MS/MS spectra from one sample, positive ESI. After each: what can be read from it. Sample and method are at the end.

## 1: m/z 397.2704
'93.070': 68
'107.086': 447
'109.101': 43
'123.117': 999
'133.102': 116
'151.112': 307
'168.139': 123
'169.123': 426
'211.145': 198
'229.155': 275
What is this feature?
Main product ions: 169.123 C10H17O2+, 151.112 C10H15O+, 123.117 C9H15+, 107.086 C8H11+. Ion C21H37N2O5+; neutral C21H36N2O5, RDBE 5; structure open. Retention 72 s. Energy setting: 30.

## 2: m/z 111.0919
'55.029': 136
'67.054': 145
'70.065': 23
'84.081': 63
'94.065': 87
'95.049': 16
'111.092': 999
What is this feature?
Fragment formulas: 67.054 C5H7+, 55.029 C2H3N2+. The ion is C6H11N2+. Retention 73 s. Energy setting: 30.

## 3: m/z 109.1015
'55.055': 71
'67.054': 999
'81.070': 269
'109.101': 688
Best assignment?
Fragment formulas: 81.070 C6H9+, 67.054 C5H7+. The ion is C8H13+. Retention 74 s. Energy setting: 30.

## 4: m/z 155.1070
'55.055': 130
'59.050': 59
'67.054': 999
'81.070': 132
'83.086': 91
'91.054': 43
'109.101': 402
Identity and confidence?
Main product ions: 109.101 C8H13+, 81.070 C6H9+, 67.054 C5H7+, 55.055 C4H7+. The ion is C9H15O2+. Retention 74 s. Energy setting: 30.

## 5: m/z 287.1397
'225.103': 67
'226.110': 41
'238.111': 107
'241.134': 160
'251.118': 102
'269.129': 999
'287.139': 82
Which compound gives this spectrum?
Ion C16H19N2O3+, likely [M+H]+ of C16H18N2O3; structure open. Retention 74 s. Energy setting: 30.

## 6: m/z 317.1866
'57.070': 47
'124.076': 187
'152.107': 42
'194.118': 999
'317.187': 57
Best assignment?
Peaks explained: 194.118 C11H16NO2+, 152.107 C9H14NO+, 124.076 C7H10NO+, 57.070 C4H9+. C18H25N2O3+ fits the precursor and fragments; [M+H]+ of C18H24N2O3. Structure not assigned. Retention 74 s. Energy setting: 30.

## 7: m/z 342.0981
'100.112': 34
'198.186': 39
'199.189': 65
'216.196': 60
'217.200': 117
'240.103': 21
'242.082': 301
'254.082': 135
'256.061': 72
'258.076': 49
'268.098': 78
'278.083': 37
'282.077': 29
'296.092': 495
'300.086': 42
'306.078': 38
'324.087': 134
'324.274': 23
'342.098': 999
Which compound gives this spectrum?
Fragment formulas: 324.087 C18H14NO5+, 296.092 C17H14NO4+, 254.082 C15H12NO3+, 242.082 C14H12NO3+. Ion C18H16NO6+, likely [M+H]+ of C18H15NO6; structure open. Retention 75 s. Energy setting: 30.

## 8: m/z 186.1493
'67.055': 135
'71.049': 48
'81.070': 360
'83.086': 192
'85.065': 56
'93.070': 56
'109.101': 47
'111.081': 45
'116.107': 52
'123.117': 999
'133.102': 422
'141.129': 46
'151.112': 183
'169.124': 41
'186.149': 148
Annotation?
Fragments: 151.112 C10H15O+, 133.102 C10H13+, 123.117 C9H15+, 83.086 C6H11+, 81.070 C6H9+, 67.055 C5H7+. The ion is C10H20NO2+. Retention 75 s. Energy setting: 30.

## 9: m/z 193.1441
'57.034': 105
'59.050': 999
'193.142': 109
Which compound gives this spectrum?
Assigned ions: 59.050 C3H7O+, 57.034 C3H5O+. Ion C9H21O4+, likely [M+H]+ of C9H20O4; structure open. Likely class: Organooxygen compounds. Retention 75 s. Energy setting: 30.
Ranked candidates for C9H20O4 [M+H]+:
- 0.21 2-[2-(2-hydroxypropoxy)propoxy]propan-1-ol, CC(O)COC(C)COC(C)CO
- 0.13 3-[3-(3-hydroxypropoxy)propoxy]propan-1-ol, OCCCOCCCOCCCO
- 0.05 1-[2-(2-hydroxypropoxy)propoxy]propan-2-ol, CC(O)COCC(C)OCC(C)O
- 0.61 none of these

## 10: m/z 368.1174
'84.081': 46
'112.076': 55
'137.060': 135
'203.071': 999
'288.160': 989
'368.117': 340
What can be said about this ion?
Fragment formulas: 288.160 C17H22NO3+, 203.071 C12H11O3+, 137.060 C8H9O2+, 112.076 C6H10NO+, 84.081 C5H10N+. Ion C17H22NO6S+, likely [M+H]+ of C17H21NO6S; structure open. Retention 76 s. Energy setting: 30.
Ranked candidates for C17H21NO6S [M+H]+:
- 0.21 COc1cc(C=CC=CC(=O)N2CCCCC2)ccc1OS(=O)(=O)O (in silico)
- 0.79 none of these

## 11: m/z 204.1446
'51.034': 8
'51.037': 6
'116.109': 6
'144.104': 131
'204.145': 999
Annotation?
No annotation. Retention 76 s. Energy setting: 30.

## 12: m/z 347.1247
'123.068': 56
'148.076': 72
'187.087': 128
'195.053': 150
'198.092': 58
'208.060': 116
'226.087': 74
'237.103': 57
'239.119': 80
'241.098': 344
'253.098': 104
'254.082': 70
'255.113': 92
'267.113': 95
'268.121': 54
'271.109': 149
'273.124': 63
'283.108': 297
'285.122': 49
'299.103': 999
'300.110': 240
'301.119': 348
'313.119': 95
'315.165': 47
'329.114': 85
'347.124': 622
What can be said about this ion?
Assigned ions: 301.119 C16H17N2O4+, 299.103 C16H15N2O4+, 283.108 C16H15N2O3+, 241.098 C14H13N2O2+. The ion is C17H19N2O6+. Retention 76 s. Energy setting: 30.

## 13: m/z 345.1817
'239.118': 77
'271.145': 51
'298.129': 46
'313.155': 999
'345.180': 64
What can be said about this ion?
Peaks explained: 313.155 C18H21N2O3+, 271.145 C16H19N2O2+, 239.118 C15H15N2O+. Ion C19H25N2O4+, likely [M+H]+ of C19H24N2O4; structure open. Retention 77 s. Energy setting: 30.

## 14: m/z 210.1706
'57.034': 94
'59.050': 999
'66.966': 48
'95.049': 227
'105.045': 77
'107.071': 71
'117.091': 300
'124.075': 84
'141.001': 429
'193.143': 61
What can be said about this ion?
Peaks explained: 117.091 C6H13O2+, 59.050 C3H7O+. Ion C9H24NO4+, likely [M+NH4]+ of C9H20O4; structure open. Retention 77 s. Energy setting: 30.

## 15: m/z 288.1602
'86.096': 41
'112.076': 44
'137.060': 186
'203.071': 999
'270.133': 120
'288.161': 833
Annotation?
Peaks explained: 203.071 C12H11O3+, 137.060 C8H9O2+. The ion is C17H22NO3+. May be an in-source fragment of scan 10. Retention 77 s. Energy setting: 30.

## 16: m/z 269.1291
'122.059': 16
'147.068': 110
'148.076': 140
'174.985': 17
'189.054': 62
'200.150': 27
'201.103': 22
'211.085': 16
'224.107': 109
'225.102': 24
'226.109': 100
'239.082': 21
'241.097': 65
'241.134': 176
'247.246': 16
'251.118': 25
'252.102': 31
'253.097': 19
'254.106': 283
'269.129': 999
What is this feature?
Fragment formulas: 252.102 C16H14NO2+, 251.118 C16H15N2O+, 241.134 C15H17N2O+, 241.097 C14H13N2O2+, 224.107 C15H14NO+, 148.076 C9H10NO+. The ion is C16H17N2O2+. Retention 78 s. Energy setting: 30.

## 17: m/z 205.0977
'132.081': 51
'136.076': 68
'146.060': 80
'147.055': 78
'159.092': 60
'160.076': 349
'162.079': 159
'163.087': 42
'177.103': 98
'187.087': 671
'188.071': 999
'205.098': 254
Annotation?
Fragments: 188.071 C11H10NO2+, 187.087 C11H11N2O+, 177.103 C10H13N2O+, 160.076 C10H10NO+, 147.055 C8H7N2O+, 146.060 C9H8NO+. The ion is C11H13N2O2+. Retention 78 s. Energy setting: 30.

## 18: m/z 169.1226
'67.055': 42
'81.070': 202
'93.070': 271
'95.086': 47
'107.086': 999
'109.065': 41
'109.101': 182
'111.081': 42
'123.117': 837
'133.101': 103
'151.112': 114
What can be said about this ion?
Fragments: 123.117 C9H15+, 107.086 C8H11+, 93.070 C7H9+, 81.070 C6H9+. The ion is C10H17O2+. Retention 79 s. Energy setting: 30.

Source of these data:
Organism: Homo sapiens
Acquired on: Thermo Q Exactive Plus Orbitrap
Time: time point 12
Method: HILIC, positive mode
Material: jejunum lumen supernatant
This injection: factor: Time point 12
Dataset: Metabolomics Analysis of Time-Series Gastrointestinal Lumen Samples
